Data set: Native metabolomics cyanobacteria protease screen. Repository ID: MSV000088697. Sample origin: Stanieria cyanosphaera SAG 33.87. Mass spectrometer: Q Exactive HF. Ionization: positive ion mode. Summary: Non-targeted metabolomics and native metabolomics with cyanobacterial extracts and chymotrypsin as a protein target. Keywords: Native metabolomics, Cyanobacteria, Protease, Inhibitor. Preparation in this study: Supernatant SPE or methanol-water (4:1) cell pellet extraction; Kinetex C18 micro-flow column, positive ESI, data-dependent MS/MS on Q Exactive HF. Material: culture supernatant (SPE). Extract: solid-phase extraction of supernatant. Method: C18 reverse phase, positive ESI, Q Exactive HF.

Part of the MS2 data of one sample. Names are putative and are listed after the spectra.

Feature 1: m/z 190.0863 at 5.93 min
53.0393, 3 = C4H5+
65.0746, 2
91.0549, 11 = C7H7+ (C4H5NO2 lost)
95.0495, 6 = C6H7O+ (C5H5NO lost)
96.9513, 2
117.0701, 4 = C9H9+ (C2H3NO2 lost)
121.0651, 73 = C8H9O+ (C3H3NO lost)
133.0524, 4
134.0966, 17 = C9H12N+ (C2O2 lost)
144.0789, 2
145.0641, 3
146.0599, 3 = C9H8NO+ (C2H4O lost)
147.0680, 19 = C9H9NO+•
162.0914, 64 = C10H12NO+ (CO lost)
166.9453, 4
167.0555, 5
167.9778, 2
169.0358, 4
169.0525, 7
175.0632, 6
184.9555, 3
190.0863, 100 = precursor
Feature 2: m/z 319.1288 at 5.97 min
136.0762, 4
186.1276, 6 = C13H16N+
188.1060, 4
214.0855, 4
214.1229, 13 = C14H16NO+
216.1003, 4
227.1169, 4
228.0864, 4
240.1022, 6 = C15H14NO2+ (CH5NO3 lost)
241.0974, 10 = C14H13N2O2+ (C2H6O3 lost)
255.1126, 20 = C15H15N2O2+ (CH2O2 + H2O lost)
256.0957, 6
257.1291, 7 = C15H17N2O2+ (CH2O3 lost)
258.1122, 11 = C15H16NO3+ (CH3NO2 lost)
259.1078, 9 = C14H15N2O3+ (C2H4O2 lost)
270.0999, 11 = C15H14N2O3+•
272.0790, 42 = C14H12N2O4+•
273.1224, 21
283.1086, 28 = C16H15N2O3+ (2 H2O lost)
301.1185, 100 = C16H17N2O4+ (H2O lost)
303.3234, 7
319.1295, 5 = precursor
Feature 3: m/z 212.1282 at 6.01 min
81.0703, 14 = C6H9+
95.0861, 5 = C7H11+
100.0409, 3
104.9724, 3
123.1167, 16 = C9H15+ (C2H3NO3 lost)
138.1278, 3
140.1071, 9 = C8H14NO+ (C3H4O2 lost)
166.1227, 100 = C10H16NO+ (CH2O2 lost)
190.9849, 4
194.1174, 8 = C11H16NO2+ (H2O lost)
212.1266, 17 = precursor
Feature 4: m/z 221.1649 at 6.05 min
58.0657, 1
73.0474, 7
91.0579, 11
121.0651, 2 = C8H9O+
134.0600, 1
145.0646, 1
146.0601, 1
147.0683, 4 = C9H9NO+•
147.0804, 1
148.0756, 6 = C9H10NO+ (C4H11N lost)
158.0730, 1
159.0806, 2
159.1171, 1
160.0752, 1
161.0835, 2 = C10H11NO+•
162.0913, 1 = C10H12NO+ (C3H9N lost)
187.1119, 1
189.1148, 1
204.1383, 22 = C13H18NO+ (NH3 lost)
221.1648, 100 = precursor
Feature 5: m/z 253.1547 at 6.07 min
57.0708, 9 = C4H9+
66.9651, 5
69.0705, 11 = C5H9+
131.1655, 6
139.0867, 30 = C7H11N2O+
141.0544, 10 = C7H9O3+
151.0869, 51 = C8H11N2O+
165.1024, 13 = C9H13N2O+ (C4H8O2 lost)
195.8513, 5
197.1187, 11 = C11H17O3+ (C2H4N2 lost)
207.1493, 100 = C12H19N2O+ (CH2O2 lost)
224.2131, 6
231.1606, 6
253.1550, 67 = precursor
Feature 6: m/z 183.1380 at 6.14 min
69.0705, 26 = C5H9+
81.0704, 47 = C6H9+
85.0654, 19 = C5H9O+ (C6H10O lost)
93.0704, 14 = C7H9+ (C4H10O2 lost)
95.0862, 51 = C7H11+ (C4H8O2 lost)
97.0651, 26 = C6H9O+ (C5H10O lost)
107.0858, 30 = C8H11+ (C3H8O2 lost)
109.0651, 20 = C7H9O+ (C4H10O lost)
109.1015, 44 = C8H13+ (C3H6O2 lost)
111.0805, 20 = C7H11O+ (C4H8O lost)
113.9639, 24
121.1013, 79 = C9H13+ (C2H6O2 lost)
123.0805, 21 = C8H11O+ (C3H8O lost)
123.1171, 44 = C9H15+ (C2H4O2 lost)
131.9743, 14
137.0962, 49 = C9H13O+ (C2H6O lost)
137.1323, 21 = C10H17+ (CH2O2 lost)
139.1119, 60 = C9H15O+ (C2H4O lost)
147.1171, 21 = C11H15+ (2 H2O lost)
155.9746, 25
165.1269, 33 = C11H17O+ (H2O lost)
183.1376, 100 = precursor
Feature 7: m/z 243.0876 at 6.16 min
172.0868, 29 = C10H10N3+ (C2HNO2 lost)
174.1027, 1
190.0975, 1
198.0661, 5 = C11H8N3O+ (CH3NO lost)
200.0818, 6 = C11H10N3O+ (HNCO lost)
216.0767, 27 = C11H10N3O2+ (HCN lost)
218.0927, 1
243.0874, 100 = precursor
Feature 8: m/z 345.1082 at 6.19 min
187.0863, 4 = C11H11N2O+
201.0652, 4
208.9589, 3
215.0817, 100 = C12H11N2O2+
215.1165, 3
227.0811, 4
229.0605, 15 = C12H9N2O3+
229.0963, 7
243.0762, 46 = C13H11N2O3+
243.1121, 14
255.1136, 3
257.0919, 5 = C14H13N2O3+ (C3H4O3 lost)
271.1078, 66 = C15H15N2O3+ (C2H2O3 lost)
281.0927, 4 = C16H13N2O3+ (CH2O2 + H2O lost)
283.1081, 26 = C16H15N2O3+ (CH2O3 lost)
285.0867, 5
299.1029, 98 = C16H15N2O4+ (CH2O2 lost)
317.1132, 13 = C16H17N2O5+ (CO lost)
319.0308, 3
327.0959, 5
332.0054, 3
345.1076, 30 = precursor
Feature 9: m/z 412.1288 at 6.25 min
74.0969, 5 = C4H12N+
99.0445, 3
112.8553, 2
182.0496, 14
219.7949, 2
224.2302, 2
234.0808, 31
262.0757, 39
280.0861, 100
285.8542, 2
331.0140, 2
412.1284, 12 = precursor
Feature 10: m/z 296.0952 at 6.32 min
57.0342, 34 = C3H5O+
73.0113, 87 = C3H5S+
91.0217, 30 = C3H7OS+
132.0810, 4 = C9H10N+
145.0644, 7 = C10H9O+
146.0606, 7 = C9H8NO+
147.0806, 12 = C10H11O+
159.0806, 7 = C11H11O+
160.0757, 93 = C10H10NO+
162.0912, 4 = C10H12NO+
163.0750, 6 = C10H11O2+
177.0373, 4 = C10H9OS+
179.0524, 11 = C10H11OS+
188.0701, 6 = C11H10NO2+
192.0474, 6 = C10H10NOS+
203.0526, 5 = C12H11OS+ (C2H7NO3 lost)
206.0813, 90 = C11H12NO3+ (C3H6OS lost)
217.0684, 10 = C13H13OS+ (CH5NO3 lost)
218.2115, 4
250.0895, 6 = C13H16NO2S+ (CH2O2 lost)
278.0846, 48 = C14H16NO3S+ (H2O lost)
296.0950, 100 = precursor
Feature 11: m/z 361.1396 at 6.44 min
152.0703, 2
178.0863, 5 = C10H12NO2+
185.1076, 6 = C12H13N2+
199.0894, 2
199.1229, 12 = C13H15N2+
200.0945, 12 = C12H12N2O+•
213.1023, 9 = C13H13N2O+
214.1109, 2
227.1179, 16 = C14H15N2O+
228.0885, 4
241.0970, 6 = C14H13N2O2+
255.1128, 45 = C15H15N2O2+
271.1074, 4
273.1233, 100 = C15H17N2O3+ (C3H4O3 lost)
283.1078, 34 = C16H15N2O3+ (C2H6O3 lost)
297.1244, 2
301.1183, 47 = C16H17N2O4+ (C2H4O2 lost)
315.1334, 7
333.1444, 11 = C17H21N2O5+ (CO lost)
343.1292, 6 = C18H19N2O5+ (H2O lost)
361.1391, 12 = precursor
Feature 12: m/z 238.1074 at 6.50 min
57.0342, 2
136.0755, 16 = C8H10NO+
164.1069, 3
174.0910, 3
178.0864, 18 = C10H12NO2+ (C2H4O2 lost)
192.0818, 3
192.1019, 90 = C11H14NO2+ (CH2O2 lost)
219.0143, 3
219.0388, 3
220.0968, 100 = C12H14NO3+ (H2O lost)
Feature 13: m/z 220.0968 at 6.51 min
57.0340, 4 = C3H5O+
108.0810, 2
136.0758, 27 = C8H10NO+ (C4H4O2 lost)
150.0915, 3
164.1070, 5 = C10H14NO+ (C2O2 lost)
174.0915, 5 = C11H12NO+ (CH2O2 lost)
178.0864, 21 = C10H12NO2+ (C2H2O lost)
192.1019, 100 = C11H14NO2+ (CO lost)
205.1585, 4
220.0968, 42 = precursor
Feature 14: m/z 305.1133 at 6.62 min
66.0762, 4
92.9735, 4
176.1070, 25 = C11H14NO+
187.1227, 19 = C12H15N2+
188.1074, 8 = C12H14NO+
213.1030, 6 = C13H13N2O+ (C2H4O4 lost)
215.1180, 17 = C13H15N2O+ (C2H2O4 lost)
216.1029, 8 = C13H14NO2+ (C2H3NO3 lost)
224.2165, 4
243.1127, 75 = C14H15N2O2+ (CH2O3 lost)
261.1230, 32
269.1289, 14
287.1028, 100 = C15H15N2O4+ (H2O lost)
287.1382, 10
Feature 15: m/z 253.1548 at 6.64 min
57.0704, 5 = C4H9+
69.0706, 23 = C5H9+
95.0856, 4
118.0409, 4
122.0605, 8 = C7H8NO+
139.0866, 78 = C7H11N2O+
141.0551, 8 = C7H9O3+
148.9830, 4
151.0869, 4 = C8H11N2O+
197.1167, 10
207.1497, 100 = C12H19N2O+ (CH2O2 lost)
224.2199, 4
235.1331, 5
253.1549, 53 = precursor
Feature 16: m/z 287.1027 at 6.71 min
80.9855, 5
106.0301, 7
162.0554, 13 = C9H8NO2+
172.1001, 5
176.1071, 61
187.1231, 37 = C12H15N2+ (C3O4 lost)
188.1071, 18 = C12H14NO+ (C3HNO3 lost)
213.1023, 72 = C13H13N2O+ (C2H2O3 lost)
215.1180, 38 = C13H15N2O+ (C2O3 lost)
216.1022, 18 = C13H14NO2+ (C2HNO2 lost)
228.0880, 7
241.0969, 23 = C14H13N2O2+ (CH2O2 lost)
243.1128, 100 = C14H15N2O2+ (CO2 lost)
259.1086, 7 = C14H15N2O3+ (CO lost)
261.1244, 42
263.9022, 6
269.0959, 5
287.1021, 97 = precursor
Feature 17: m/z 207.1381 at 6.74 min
69.0706, 18 = C5H9+
81.0702, 7 = C6H9+
93.0704, 7 = C7H9+
97.0652, 6 = C6H9O+
105.0702, 10 = C8H9+
107.0859, 19 = C8H11+
109.0651, 35 = C7H9O+ (C6H10O lost)
109.1014, 7 = C8H13+ (C5H6O2 lost)
119.0858, 16 = C9H11+ (C4H8O2 lost)
121.1013, 13 = C9H13+ (C4H6O2 lost)
123.0808, 14 = C8H11O+ (C5H8O lost)
123.1163, 6 = C9H15+ (C4H4O2 lost)
137.0598, 26 = C8H9O2+ (C5H10 lost)
147.1169, 31 = C11H15+ (C2H4O2 lost)
149.0963, 21 = C10H13O+ (C3H6O lost)
151.0751, 22 = C9H11O2+ (C4H8 lost)
161.1326, 10 = C12H17+ (CH2O2 lost)
163.1121, 6 = C11H15O+ (C2H4O lost)
165.1273, 22 = C11H17O+ (C2H2O lost)
171.1166, 7 = C13H15+ (2 H2O lost)
189.1276, 17 = C13H17O+ (H2O lost)
207.1380, 100 = precursor
Feature 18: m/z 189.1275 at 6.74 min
69.0340, 8 = C4H5O+
95.0495, 6 = C6H7O+ (C7H10 lost)
105.0698, 17 = C8H9+ (C5H8O lost)
107.0858, 6 = C8H11+ (C5H6O lost)
119.0495, 20 = C8H7O+ (C5H10 lost)
119.0855, 41 = C9H11+ (C4H6O lost)
131.0854, 10 = C10H11+ (C3H6O lost)
143.0850, 15 = C11H11+ (C2H6O lost)
145.1011, 14 = C11H13+ (C2H4O lost)
147.0804, 7 = C10H11O+ (C3H6 lost)
147.1165, 17 = C11H15+ (C2H2O lost)
148.0069, 6
150.0470, 8
156.0930, 27 = C12H12+•
161.1327, 13 = C12H17+ (CO lost)
167.0559, 14
168.0555, 38
171.1164, 58 = C13H15+ (H2O lost)
189.1273, 100 = precursor
Feature 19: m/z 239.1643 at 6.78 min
57.0343, 6 = C3H5O+
75.0446, 42 = C3H7O2+
95.0492, 19 = C6H7O+
95.0857, 9 = C7H11+
107.0858, 8 = C8H11+
109.0652, 9 = C7H9O+
123.0809, 4 = C8H11O+
135.1182, 5
147.1168, 6 = C11H15+ (C3H8O3 lost)
151.0759, 7 = C9H11O2+ (C5H12O lost)
165.0917, 10 = C10H13O2+ (C4H10O lost)
165.1275, 100 = C11H17O+ (C3H6O2 lost)
169.0859, 6 = C9H13O3+ (C5H10 lost)
220.0773, 12
221.1540, 8 = C14H21O2+ (H2O lost)
239.1640, 25 = precursor
Feature 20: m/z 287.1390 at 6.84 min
103.0547, 12 = C8H7+
107.0495, 8 = C7H7O+
122.0602, 6 = C7H8NO+
131.0492, 10 = C9H7O+
139.0863, 7 = C7H11N2O+
162.0549, 8 = C9H8NO2+
181.0895, 4
224.1088, 5
241.1337, 100 = C15H17N2O+ (CH2O2 lost)
243.1119, 4
287.1385, 46 = precursor
Feature 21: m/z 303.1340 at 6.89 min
100.1328, 3
122.0598, 2
148.0384, 2
212.1068, 7 = C14H14NO+ (C2H5NO3 lost)
214.1231, 4 = C14H16NO+ (C2H3NO3 lost)
215.0818, 9 = C12H11N2O2+ (C4H8O2 lost)
215.1197, 2
226.0880, 2
228.0886, 6
229.0972, 6 = C13H13N2O2+ (C3H6O2 lost)
229.1340, 20 = C14H17N2O+ (C2H2O3 lost)
239.1182, 3
240.1018, 3
242.1050, 2
243.1126, 31 = C14H15N2O2+ (C2H4O2 lost)
257.0979, 5
257.1286, 100 = C15H17N2O2+ (CH2O2 lost)
259.1436, 3
285.1232, 76 = C16H17N2O3+ (H2O lost)
285.1580, 4
303.1335, 7 = precursor
Feature 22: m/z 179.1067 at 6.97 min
59.0497, 8 = C3H7O+
69.0340, 10 = C4H5O+
71.0497, 10 = C4H7O+
81.0703, 6 = C6H9+ (C5H6O2 lost)
91.0548, 4 = C7H7+ (C4H8O2 lost)
93.0703, 14 = C7H9+ (C4H6O2 lost)
95.0496, 5 = C6H7O+ (C5H8O lost)
95.0859, 4 = C7H11+ (C4H4O2 lost)
105.0699, 8 = C8H9+ (C3H6O2 lost)
107.0857, 5 = C8H11+ (C3H4O2 lost)
109.0648, 9 = C7H9O+ (C4H6O lost)
109.1012, 5 = C8H13+ (C3H2O2 lost)
119.0854, 10 = C9H11+ (C2H4O2 lost)
121.0650, 100 = C8H9O+ (C3H6O lost)
123.0439, 8 = C7H7O2+ (C4H8 lost)
133.1010, 19 = C10H13+ (CH2O2 lost)
137.0956, 5 = C9H13O+ (C2H2O lost)
143.0860, 7 = C11H11+ (2 H2O lost)
155.9751, 4
161.0960, 22 = C11H13O+ (H2O lost)
171.0143, 3
179.1063, 23 = precursor
Feature 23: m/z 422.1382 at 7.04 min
74.0971, 2
148.0629, 2
195.0584, 8 = C9H11N2OS+
210.0910, 4
213.1017, 3
224.0703, 9
226.0725, 14 = C10H12NO5+
227.0817, 5 = C13H11N2O2+
227.1177, 15 = C14H15N2O+
238.0859, 2
240.0883, 8
241.0649, 6
241.0971, 20 = C14H13N2O2+
243.1112, 2
255.1128, 100 = C15H15N2O2+
257.1302, 3
266.0800, 2
268.0843, 2
273.1231, 7 = C15H17N2O3+
283.1075, 39 = C16H15N2O3+
301.1182, 63 = C16H17N2O4+
377.1182, 3
Feature 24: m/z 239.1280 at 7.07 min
67.0548, 3
69.0705, 3
83.0498, 2
95.0498, 3
95.0861, 8 = C7H11+
109.1015, 100 = C8H13+
119.0856, 2
121.0651, 3
123.0448, 2
127.1120, 37 = C8H15O+
137.0961, 4 = C9H13O+
155.1071, 4
173.1172, 5 = C9H17O3+ (C4H2O lost)
179.1070, 7 = C11H15O2+ (C2H4O2 lost)
197.1167, 6
221.1175, 2
222.8064, 3
239.1274, 35 = precursor
Feature 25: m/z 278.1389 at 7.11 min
67.0549, 5 = C5H7+
176.1432, 4
188.1074, 3
190.1231, 5 = C12H16NO+ (C3H4O3 lost)
204.1023, 2
204.1386, 11 = C13H18NO+ (C2H2O3 lost)
218.1178, 8 = C13H16NO2+ (C2H4O2 lost)
232.1334, 42 = C14H18NO2+ (CH2O2 lost)
260.1283, 100 = C15H18NO3+ (H2O lost)
278.1394, 11 = precursor

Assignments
1 (190.0863): The ion is C11H12NO2+.
2 (319.1288): Ion C16H19N2O5+, likely [M+H]+ of C16H18N2O5; structure open.
3 (212.1282): The ion is C11H18NO3+.
4 (221.1649): Ion C13H21N2O+, likely [M+H]+ of C13H20N2O; structure open.
5 (253.1547): Ion C13H21N2O3+, likely [M+H]+ of C13H20N2O3; structure open. Likely class: Carboxylic acids and derivatives.
6 (183.1380): The ion is C11H19O2+.
Chance of each structure for C11H18O2 [M+H]+: 4-(2-hydroxyethyl)-3,5,5-trimethylcyclohex-2-en-1-one, CC1=CC(=O)CC(C)(C)C1CCO 12% | other 88%
7 (243.0876): [M+H]+, C12H10N4O2, Cc1cc2nc3nc(O)nc(O)c3nc2cc1C, lumichrome [level 2]. Belongs to Pteridines and derivatives.
8 (345.1082): The ion is C17H17N2O6+.
9 (412.1288): Ion C16H22N5O6S+, likely [M+H]+ of C16H21N5O6S; structure open. Likely class: Purine nucleosides.
Chance of each structure for C16H21N5O6S [M+H]+: CSc1nc(NCC=C(C)C(=O)O)c2ncn(C3OC(CO)C(O)C3O)c2n1 (in silico) 15% | other 85%
10 (296.0952): Ion C14H18NO4S+, likely [M+H]+ of C14H17NO4S; structure open.
11 (361.1396): Ion C18H21N2O6+, likely [M+H]+ of C18H20N2O6; structure open.
Chance of each structure for C18H20N2O6 [M+H]+: CC1=C(CCC(=O)O)C(=Cc2[nH]c(C=O)c(C)c2CCC(=O)O)NC1=O (in silico) 9% | Cc1c(-c2[nH]c(C=O)c(CCC(=O)O)c2C)[nH]c(C=O)c1CCC(=O)O (in silico) 3% | Cc1c(C=O)[nH]c(-c2[nH]c(C=O)c(C)c2CCC(=O)O)c1CCC(=O)O (in silico) 3% | other 85%
12 (238.1074): Ion C12H16NO4+, likely [M+H]+ of C12H15NO4; structure open.
13 (220.0968): The ion is C12H14NO3+. Co-elutes with 12, which gives this ion as a fragment: possibly formed in the source.
14 (305.1133): Ion C15H17N2O5+, likely [M+H]+ of C15H16N2O5; structure open.
15 (253.1548): Ion C13H21N2O3+, likely [M+H]+ of C13H20N2O3; structure open. Likely class: Carboxylic acids and derivatives.
16 (287.1027): The ion is C15H15N2O4+.
17 (207.1381): The ion is C13H19O2+.
18 (189.1275): The ion is C13H17O+.
19 (239.1643): The ion is C14H23O3+.
20 (287.1390): Ion C16H19N2O3+, likely [M+H]+ of C16H18N2O3; structure open. Likely class: Carboxylic acids and derivatives.
Chance of each structure for C16H18N2O3 [M+H]+: COc1cccc(CNC(Cc2ccccc2)C(=O)O)n1 19% | N#CC1(C(=O)NC(Cc2ccccc2)C(=O)O)CCCC1 4% | other 77%
21 (303.1340): Ion C16H19N2O4+, likely [M+H]+ of C16H18N2O4; structure open.
Chance of each structure for C16H18N2O4 [M+H]+: C=CC1=C(C)C(=CC2=C(C)C(CCC(=O)O)C(=O)N2)NC1=O 22% | C=CC1=C(C)C(=O)NC1=CC1=C(C)C(CCC(=O)O)C(=O)N1 22% | other 56%
22 (179.1067): The ion is C11H15O2+.
23 (422.1382): The ion is C19H24N3O6S+. Likely class: Carboxylic acids and derivatives.
24 (239.1280): The ion is C13H19O4+.
25 (278.1389): Ion C15H20NO4+, likely [M+H]+ of C15H19NO4; structure open.
Chance of each structure for C15H19NO4 [M+H]+: Pinthunamide, CC(=CC(=O)CC12C(=O)OC3(C)CCC1CC32)C(N)=O 9% | CC1=C(C)C2(OC1=O)C(=O)N(C)C1(CCCCC1)C2=O 5% | CCC1=C(C)C(=CC2(O)OC(=O)C(C)=C2CC)NC1=O (in silico) 4% | other 82%
